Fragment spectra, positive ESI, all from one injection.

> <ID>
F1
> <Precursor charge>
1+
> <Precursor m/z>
275.2002
79.0551: 8 = C6H7+ / 81.0701: 14 = C6H9+ / 83.0862: 7 = C6H11+ / 91.0551: 7 = C7H7+ / 93.0699: 17 = C7H9+ /
95.0864: 13 = C7H11+ / 105.0699: 12 = C8H9+ / 107.0866: 10 / 109.0658: 8 / 111.0815: 8 /
119.0868: 10 / 121.0663: 7 / 123.0817: 7 / 131.0854: 12 = C10H11+ / 133.1012: 17 = C10H13+ /
137.0597: 22 = C8H9O2+ / 145.1012: 11 = C11H13+ / 147.1168: 13 = C11H15+ / 159.1189: 7 / 173.1346: 8 /
257.1900: 17 = C18H25O+ loss of H2O / 275.2001: 100 = precursor
Annotation: The ion is C18H27O2+. (p = 1.00). RT = 299 s

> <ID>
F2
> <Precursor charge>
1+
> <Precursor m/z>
158.1543
90.9766: 1 / 97.0076: 1 / 102.0913: 39 = C5H12NO+ loss of C4H8 / 103.0946: 3 / 106.9919: 1 /
113.9637: 2 / 116.1070: 1 / 117.9595: 1 / 125.0025: 2 / 128.9508: 2 /
131.9743: 1 / 135.9458: 1 / 146.9612: 2 / 153.9559: 1 / 158.1540: 100 = precursor
Annotation: C9H20NO+; most likely C9H19NO as [M+H]+. No structure assigned. (p = 0.97). RT = 239 s

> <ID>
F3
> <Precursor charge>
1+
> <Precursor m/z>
740.5223
79.0551: 11 = C6H7+ / 81.0701: 43 = C6H9+ / 83.0863: 10 = C6H11+ / 91.0553: 9 / 93.0707: 12 = C7H9+ /
95.0856: 34 = C7H11+ / 107.0868: 10 / 109.1012: 17 = C8H13+ / 121.1021: 9 = C9H13+ / 123.1181: 14 /
133.1023: 5 / 147.0457: 12 / 263.2404: 9 / 306.2787: 42 = C20H36NO+ / 307.2811: 15 /
337.2752: 15 = C21H37O3+ / 409.1608: 16 / 410.1704: 5 / 447.3506: 4 / 599.5039: 100 = C39H67O4+ /
600.5071: 50 / 601.5254: 13
Annotation: Level 3: PE 36:4 | C41H74NO8P | [M+H]+. RT = 265 s

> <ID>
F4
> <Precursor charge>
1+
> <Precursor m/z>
843.2325
109.0294: 1 / 127.0402: 1 / 145.0297: 2 / 149.0234: 1 / 177.0545: 10 = C10H9O3+ /
178.0594: 1 / 293.2580: 1 / 329.0845: 10 = C12H18NaO9+ / 330.0899: 1 / 343.0406: 1 /
343.0789: 37 = C16H16NaO7+ / 344.0821: 7 / 361.0913: 1 / 537.1360: 23 = C26H26NaO11+ / 538.1382: 7 /
555.1586: 4 = C21H31O17+ / 739.1449: 1 / 843.2320: 100 = precursor
Annotation: Smiglaside C (Not validated), COc1cc(C=CC(=O)OCC2OC(CO)(OC3OC(COC(C)=O)C(OC(C)=O)C(O)C3OC(C)=O)C(OC(=O)C=Cc3ccc(O)c(OC)c3)C2O)ccc1O or a close isomer (C38H44O20, [M+Na]+). Likely class: Carboxylic acids and derivatives. (p = 0.95). RT = 223 s.
Structure candidates for C38H44O20 [M+Na]+, most likely first: Smiglaside C (Not validated), COc1cc(C=CC(=O)OCC2OC(CO)(OC3OC(COC(C)=O)C(OC(C)=O)C(O)C3OC(C)=O)C(OC(=O)C=Cc3ccc(O)c(OC)c3)C2O)ccc1O: 0.42 | COc1cc(C=CC(=O)OCC2OC(COC(C)=O)(OC3OC(COC(C)=O)C(O)C(O)C3OC(C)=O)C(OC(=O)C=Cc3ccc(O)c(OC)c3)C2O)ccc1O: 0.04 | something else: 0.54

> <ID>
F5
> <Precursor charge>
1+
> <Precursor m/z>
835.5305
79.0544: 6 = C6H7+ / 81.0700: 35 = C6H9+ / 83.0856: 11 = C6H11+ / 85.1012: 11 = C6H13+ / 93.0699: 10 = C7H9+ /
95.0855: 38 = C7H11+ / 97.1013: 10 = C7H13+ / 107.0855: 6 = C8H11+ / 109.1012: 18 = C8H13+ / 119.0868: 4 /
121.1026: 7 / 123.1167: 11 = C9H15+ / 133.1014: 6 = C10H13+ / 137.1323: 5 = C10H17+ / 239.2407: 6 /
313.2785: 5 / 447.3469: 5 = C28H47O4+ / 575.4196: 4 / 575.5032: 100 = C37H67O4+ / 576.5067: 44 /
577.5121: 11 / 653.4882: 4 = C38H70O6P+
Annotation: C43H80O13P+; most likely C43H79O13P as [M+H]+. No structure assigned. (p = 0.97). RT = 304 s

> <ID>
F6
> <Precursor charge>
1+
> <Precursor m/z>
852.5589
79.0545: 7 = C6H7+ / 81.0700: 26 = C6H9+ / 83.0857: 12 = C6H11+ / 85.1013: 9 = C6H13+ / 91.0552: 4 = C7H7+ /
93.0699: 7 = C7H9+ / 95.0856: 29 = C7H11+ / 97.1022: 6 = C7H13+ / 104.1081: 4 / 107.0867: 4 /
109.1012: 15 = C8H13+ / 121.1025: 4 / 123.1167: 8 = C9H15+ / 137.1341: 4 / 147.1187: 3 /
184.0733: 6 / 239.2403: 4 / 263.2409: 4 / 447.3561: 4 / 575.5033: 100 = C37H67O4+ /
576.5068: 47 / 577.5153: 11
Annotation: PI 34:2, C43H79O13P, [M+NH4]+; phosphatidylinositol by its class-specific fragments. Sum composition; the individual chains are not resolved. RT = 303 s

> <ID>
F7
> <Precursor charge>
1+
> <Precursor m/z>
233.1327
84.9606: 5 / 88.0222: 2 / 91.0543: 38 = C7H7+ / 92.0583: 2 / 105.0699: 19 = C8H9+ /
117.0698: 13 = C9H9+ / 152.9487: 2 / 155.0858: 9 = C12H11+ loss of C6H6 / 170.9594: 4 / 175.0767: 2 /
179.1088: 2 / 191.0857: 14 = C15H11+ loss of C3H6 / 193.1335: 2 / 203.0889: 2 / 204.0960: 3 /
204.9368: 2 / 205.1011: 11 = C16H13+ loss of C2H4 / 210.9542: 6 / 218.1091: 14 = C17H14+• / 219.1154: 2 /
228.9633: 1 / 233.1327: 100 = precursor
Annotation: The ion is C18H17+. (p = 1.00). RT = 228 s.
Structure candidates, most likely first: C=CC=C1c2ccccc2CCc2ccccc21 as [M+H]+: 0.11 | OCCC=C1c2ccccc2CCc2ccccc21 as [M+H-H2O]+: 0.03 | something else: 0.86

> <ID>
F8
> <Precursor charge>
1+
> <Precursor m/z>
716.5233
79.0551: 4 = C6H7+ / 81.0700: 30 = C6H9+ / 83.0860: 8 = C6H11+ / 85.1022: 12 = C6H13+ / 89.0604: 3 /
91.0551: 3 / 93.0706: 4 / 95.0857: 39 = C7H11+ / 97.1019: 5 = C7H13+ / 109.0956: 3 /
109.1012: 17 = C8H13+ / 121.1024: 4 / 123.1177: 5 = C9H15+ / 133.0871: 4 / 135.1181: 4 /
147.0454: 4 / 147.1181: 3 / 239.2384: 3 / 306.2812: 4 / 313.2740: 3 /
575.5032: 100 = C37H67O4+ / 576.5078: 49
Annotation: Level 3: PE 34:2 | C39H74NO8P | [M+H]+. RT = 247 s

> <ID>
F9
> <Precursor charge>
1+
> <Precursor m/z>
295.2263
79.0544: 23 = C6H7+ / 81.0336: 19 = C5H5O+ / 81.0700: 34 = C6H9+ / 91.0542: 16 = C7H7+ / 93.0699: 34 = C7H9+ /
95.0491: 28 = C6H7O+ / 95.0855: 27 = C7H11+ / 105.0698: 31 = C8H9+ / 107.0855: 29 = C8H11+ / 109.1012: 22 = C8H13+ /
119.0855: 17 = C9H11+ / 121.1011: 20 = C9H13+ / 133.1011: 20 = C10H13+ / 135.1168: 17 = C10H15+ / 147.1168: 19 = C11H15+ /
151.1118: 47 = C10H15O+ / 161.1325: 16 = C12H17+ / 165.1274: 14 = C11H17O+ / 179.1430: 16 = C12H19O+ / 277.2157: 100 = C18H29O2+ loss of H2O /
278.2189: 27 / 295.2260: 32 = precursor
Annotation: The ion is C18H31O3+. (p = 1.00). RT = 316 s

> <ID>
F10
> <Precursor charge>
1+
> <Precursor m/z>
311.2208
81.0701: 24 = C6H9+ / 93.0699: 33 = C7H9+ / 95.0855: 71 = C7H11+ / 99.0805: 46 = C6H11O+ / 107.0854: 18 = C8H11+ /
109.1012: 66 = C8H13+ / 119.0854: 30 = C9H11+ / 125.0961: 17 = C8H13O+ / 133.1014: 16 = C10H13+ / 137.0962: 35 = C9H13O+ /
139.1118: 51 = C9H15O+ / 151.1118: 46 = C10H15O+ / 155.1067: 65 = C9H15O2+ / 161.0966: 16 = C11H13O+ / 163.1122: 16 = C11H15O+ /
173.1194: 17 / 177.1273: 24 = C12H17O+ / 248.9002: 19 / 275.2001: 40 = C18H27O2+ loss of 2 H2O / 293.2105: 100 = C18H29O3+ loss of H2O /
294.2138: 26 / 295.2262: 23
Annotation: The ion is C18H31O4+. (p = 1.00). RT = 250 s

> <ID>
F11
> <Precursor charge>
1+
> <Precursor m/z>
293.2108
81.0700: 28 = C6H9+ / 91.0543: 24 = C7H7+ / 93.0701: 19 = C7H9+ / 95.0856: 32 = C7H11+ / 99.0804: 18 = C6H11O+ /
107.0854: 16 = C8H11+ / 109.1012: 25 = C8H13+ / 119.0870: 12 / 121.1014: 17 = C9H13+ / 123.1181: 12 /
131.0869: 12 / 133.1011: 17 = C10H13+ / 145.1030: 11 / 147.1187: 14 / 151.1119: 100 = C10H15O+ /
155.1086: 11 / 165.1297: 14 / 177.1299: 14 / 257.1935: 11 / 275.2002: 75 = C18H27O2+ loss of H2O /
276.2032: 19 / 293.2101: 59 = precursor
Annotation: The ion is C18H29O3+. (p = 1.00). RT = 251 s

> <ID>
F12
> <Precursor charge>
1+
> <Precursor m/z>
447.2504
79.0544: 13 = C6H7+ / 81.0701: 47 = C6H9+ / 91.0542: 9 = C7H7+ / 93.0699: 27 = C7H9+ / 95.0856: 43 = C7H11+ /
107.0855: 21 = C8H11+ / 109.1012: 29 = C8H13+ / 112.9998: 66 = CH6O4P+ / 119.0855: 12 = C9H11+ / 121.1013: 19 = C9H13+ /
123.1169: 11 = C9H15+ / 133.1013: 10 = C10H13+ / 135.1169: 16 = C10H15+ / 145.1031: 9 / 149.1324: 11 = C11H17+ /
169.0260: 46 = C4H10O5P+ / 187.0369: 11 = C4H12O6P+ / 243.2102: 11 = C18H27+ / 261.2214: 19 = C18H29O+ / 335.2578: 100 = C21H35O3+ /
336.2615: 31 / 337.2708: 12
Annotation: C22H40O7P+; most likely C22H39O7P as [M+H]+. No structure assigned. (p = 0.98). RT = 305 s.
Structure candidates for C22H39O7P [M+H]+, most likely first: CCC=CCC=CCC=CCCCCCCCC(=O)OCC(O)COP(=O)(O)OC (in silico): 0.11 | CCC=CCC=CCC=CCCCCCCCC(=O)OC(CO)COP(=O)(O)OC (in silico): 0.04 | something else: 0.85

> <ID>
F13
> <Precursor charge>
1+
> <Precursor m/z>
293.2107
79.0551: 7 = C6H7+ / 81.0701: 13 = C6H9+ / 90.9775: 7 / 93.0699: 11 = C7H9+ / 95.0491: 10 = C6H7O+ /
95.0855: 19 = C7H11+ / 99.0805: 19 = C6H11O+ / 107.0854: 9 = C8H11+ / 109.1013: 10 = C8H13+ / 119.0870: 6 /
121.1012: 8 = C9H13+ / 133.1012: 9 = C10H13+ / 135.1169: 7 = C10H15+ / 151.1118: 100 = C10H15O+ / 152.1151: 10 /
159.1169: 7 = C12H15+ / 161.1344: 5 / 163.1139: 6 / 177.1275: 14 = C12H17O+ / 275.1991: 8 = C18H27O2+ loss of H2O /
277.2151: 13 / 293.2098: 28 = precursor
Annotation: The ion is C18H29O3+. (p = 1.00). RT = 280 s

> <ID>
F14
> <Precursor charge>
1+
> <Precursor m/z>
332.3305
91.0542: 44 = C7H7+ / 92.0575: 3 / 240.2685: 25 = C16H34N+ loss of C7H8 / 241.2720: 5 / 332.3309: 100 = precursor
Annotation: Benzyl-dimethyl-tetradecylammonium, CCCCCCCCCCCCCC[N+](C)(C)Cc1ccccc1 or a close isomer (C23H42N, [M]+). (p = 0.96). RT = 325 s.
Structure candidates for C23H42N [M]+, most likely first: Benzyl-dimethyl-tetradecylammonium, CCCCCCCCCCCCCC[N+](C)(C)Cc1ccccc1: 0.96 | something else: 0.04

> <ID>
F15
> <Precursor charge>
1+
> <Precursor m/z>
278.1904
80.9480: 2 / 84.0809: 8 = C5H10N+ / 91.0543: 31 = C7H7+ / 92.0585: 2 / 105.0700: 25 = C8H9+ /
106.0735: 3 / 117.0699: 22 = C9H9+ / 118.0734: 2 / 129.0716: 2 / 149.0253: 2 /
155.0875: 7 / 178.0804: 2 / 179.0855: 2 = C14H11+ loss of C6H13N / 191.0856: 13 = C15H11+ loss of C5H13N / 192.0925: 2 /
204.0943: 2 / 205.1015: 6 = C16H13+ loss of C4H11N / 218.1094: 6 = C17H14+• / 233.1106: 2 / 233.1326: 39 = C18H17+ loss of C2H7N /
234.1361: 9 / 278.1899: 100 = precursor
Annotation: The ion is C20H24N+. (p = 1.00). RT = 233 s

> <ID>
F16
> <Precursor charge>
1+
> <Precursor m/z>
557.1660
109.0284: 4 / 117.0333: 3 / 117.0909: 2 / 145.0283: 25 = C9H5O2+ / 146.0316: 3 /
169.0495: 15 = C8H9O4+ / 177.0545: 100 = C10H9O3+ / 178.0578: 12 / 285.0750: 2 / 303.0853: 3
Annotation: The ion is C28H29O12+. (p = 0.91). RT = 249 s

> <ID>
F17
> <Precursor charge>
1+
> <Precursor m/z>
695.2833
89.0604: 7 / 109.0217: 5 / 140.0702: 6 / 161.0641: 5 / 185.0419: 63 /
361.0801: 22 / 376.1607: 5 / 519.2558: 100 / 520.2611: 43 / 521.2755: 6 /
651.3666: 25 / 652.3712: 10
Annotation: Unknown. RT = 199 s

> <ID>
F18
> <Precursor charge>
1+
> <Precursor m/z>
687.4955
79.0544: 6 = C6H7+ / 81.0700: 38 = C6H9+ / 83.0857: 13 = C6H11+ / 85.1013: 11 = C6H13+ / 91.0543: 5 = C7H7+ /
93.0700: 7 = C7H9+ / 95.0855: 45 = C7H11+ / 97.1013: 9 = C7H13+ / 107.0854: 6 = C8H11+ / 109.1012: 21 = C8H13+ /
112.9998: 6 = CH6O4P+ / 121.1012: 7 = C9H13+ / 123.1168: 12 = C9H15+ / 135.1173: 5 = C10H15+ / 169.0260: 13 = C4H10O5P+ /
184.0733: 14 = C9H12O4+• / 263.2363: 6 = C18H31O+ / 313.2725: 8 = C19H37O3+ / 447.3473: 5 = C28H47O4+ / 575.5035: 100 = C37H67O4+ /
576.5070: 46 / 577.5121: 8
Annotation: C38H72O8P+; most likely C38H71O8P as [M+H]+. No structure assigned. (p = 0.97). RT = 303 s.
Structure candidates for C38H71O8P [M+H]+, most likely first: CCCCCC=CCC=CCCCCCCCC(=O)OC(COC(=O)CCCCCCCCCCCCCCC)COP(=O)(O)OC: 0.30 | CCCCCC=CCC=CCCCCCCCC(=O)OCC(COP(=O)(O)OC)OC(=O)CCCCCCCCCCCCCCC (in silico): 0.05 | something else: 0.65

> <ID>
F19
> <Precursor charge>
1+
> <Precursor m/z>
740.5238
79.0544: 6 = C6H7+ / 81.0701: 30 = C6H9+ / 83.0856: 8 = C6H11+ / 93.0699: 7 = C7H9+ / 95.0855: 25 = C7H11+ /
97.1013: 4 = C7H13+ / 105.0699: 4 = C8H9+ / 107.0866: 7 / 109.1012: 13 = C8H13+ / 121.1013: 7 = C9H13+ /
123.1167: 8 = C9H15+ / 133.1013: 6 = C10H13+ / 147.0440: 12 = C9H7O2+ / 263.2375: 5 = C18H31O+ / 306.2785: 100 = C20H36NO+ /
307.2819: 23 / 308.2921: 5 / 337.2732: 30 = C21H37O3+ / 338.2772: 9 / 599.5031: 44 = C39H67O4+ /
600.5066: 23 / 601.5104: 5
Annotation: [M+H]+ of PE 36:4, C41H74NO8P (rule-based lipid annotation). RT = 296 s

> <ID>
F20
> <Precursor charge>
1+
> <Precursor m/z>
838.2771
109.0284: 9 = C6H5O2+ / 127.0389: 6 = C6H7O3+ / 145.0284: 13 = C9H5O2+ / 177.0546: 100 = C10H9O3+ / 178.0580: 11 /
303.0856: 16 = C16H15O6+ / 304.0891: 4 / 515.1547: 5 = C26H27O11+
Annotation: Smiglaside C (Not validated), COc1cc(C=CC(=O)OCC2OC(CO)(OC3OC(COC(C)=O)C(OC(C)=O)C(O)C3OC(C)=O)C(OC(=O)C=Cc3ccc(O)c(OC)c3)C2O)ccc1O or a close isomer (C38H44O20, [M+NH4]+). (p = 0.99). RT = 224 s.
Structure candidates for C38H44O20 [M+NH4]+, most likely first: Smiglaside C (Not validated), COc1cc(C=CC(=O)OCC2OC(CO)(OC3OC(COC(C)=O)C(OC(C)=O)C(O)C3OC(C)=O)C(OC(=O)C=Cc3ccc(O)c(OC)c3)C2O)ccc1O: 0.35 | COc1cc(C=CC(=O)OCC2OC(COC(C)=O)(OC3OC(COC(C)=O)C(O)C(O)C3O)C(OC(=O)C=Cc3ccc(O)c(OC)c3)C2OC(C)=O)ccc1O: 0.03 | something else: 0.62

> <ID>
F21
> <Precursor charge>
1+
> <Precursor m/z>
542.3210
81.0699: 9 = C6H9+ / 83.0857: 4 = C6H11+ / 86.0965: 32 = C5H12N+ / 87.1005: 2 / 89.0605: 3 /
95.0855: 7 = C7H11+ / 103.0399: 3 / 104.1070: 23 = C5H14NO+ / 107.0868: 2 / 109.1022: 3 /
121.1023: 2 / 123.1180: 3 / 133.0875: 3 / 146.9818: 100 = C2H5NaO4P+ / 147.9869: 2 /
337.2733: 30 = C21H37O3+ / 338.2766: 8 / 359.2556: 6 = C21H36NaO3+ / 483.2480: 60 = C23H41NaO7P+ loss of C3H9N / 484.2510: 18 /
485.2631: 2 / 542.3215: 28 = precursor
Annotation: C26H50NNaO7P+; most likely C26H50NO7P as [M+Na]+. No structure assigned. (p = 0.96). RT = 301 s

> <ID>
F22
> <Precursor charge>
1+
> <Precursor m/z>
520.3405
86.0965: 17 = C5H12N+ / 89.0598: 5 / 103.0390: 9 = C4H7O3+ / 104.1070: 53 = C5H14NO+ / 105.1115: 4 /
117.0924: 2 / 124.9999: 8 = C2H6O4P+ / 133.0875: 3 / 184.0734: 100 = C5H15NO4P+ / 185.0768: 5 /
502.3288: 5 = C26H49NO6P+ loss of H2O / 503.3416: 2 / 520.3406: 10 = precursor
Annotation: [M+H]+ of LPC 18:2, C26H50NO7P (rule-based lipid annotation). RT = 306 s

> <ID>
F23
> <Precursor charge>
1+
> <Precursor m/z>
595.1661
85.0285: 27 = C4H5O2+ / 287.0544: 16 = C15H11O6+ / 299.0544: 94 = C16H11O6+ / 300.0576: 18 / 311.0541: 15 = C17H11O6+ /
313.0692: 9 = C17H13O6+ / 323.0545: 16 = C18H11O6+ / 325.0702: 19 = C18H13O6+ / 327.0497: 9 = C17H11O7+ / 329.0650: 22 = C17H13O7+ /
339.0867: 15 = C19H15O6+ / 353.0656: 16 = C19H13O7+ / 367.0813: 39 = C20H15O7+ / 368.0846: 9 / 369.0592: 12 = C19H13O8+ /
395.0761: 78 / 396.0797: 21 / 413.0867: 100 = C21H17O9+ / 414.0901: 27 / 431.0974: 84 = C21H19O10+ /
432.1009: 22 / 449.1081: 21 = C21H21O11+
Annotation: The ion is C27H31O15+. (p = 1.00). RT = 165 s

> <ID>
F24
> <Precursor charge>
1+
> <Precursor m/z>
496.3399
86.0965: 16 = C5H12N+ / 104.1070: 80 = C5H14NO+ / 105.1102: 4 / 124.9998: 7 = C2H6O4P+ / 184.0733: 100 = C5H15NO4P+ /
185.0768: 6 / 313.2730: 2 / 478.3292: 7 = C24H49NO6P+ loss of H2O / 479.3322: 2 / 496.3395: 16 = precursor
Annotation: LPC 16:0, C24H50NO7P, [M+H]+; lysophosphatidylcholine by its class-specific fragments. RT = 309 s

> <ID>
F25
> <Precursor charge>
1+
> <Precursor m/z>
228.1960
81.0701: 39 = C6H9+ / 83.0856: 39 = C6H11+ / 93.0707: 11 = C7H9+ / 95.0855: 100 = C7H11+ / 96.0892: 7 /
97.1011: 27 = C7H13+ / 105.0706: 9 = C8H9+ / 109.1012: 71 = C8H13+ / 119.0867: 13 / 123.1181: 11 /
133.1011: 18 = C10H13+ loss of C3H13NO2 / 135.1180: 6 / 147.1187: 16 / 149.1331: 8 = C11H17+ loss of C2H9NO2 / 151.1498: 10 /
163.9425: 13 / 175.1481: 54 = C13H19+ loss of 2 H2O + NH3 / 176.1538: 10 / 181.9526: 6 / 193.1588: 28 = C13H21O+ loss of H2O + NH3 /
212.0652: 18 / 228.1992: 15
Annotation: The ion is C13H26NO2+. Likely class: Fatty Acyls. (p = 1.00). RT = 243 s

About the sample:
Species: Zea mays with Bacillus subtilis
MS platform: Q-Exactive
Preparation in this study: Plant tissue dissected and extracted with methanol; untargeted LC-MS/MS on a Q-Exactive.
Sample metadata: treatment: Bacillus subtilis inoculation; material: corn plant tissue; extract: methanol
Title: Corn-Bacillus Interaction V
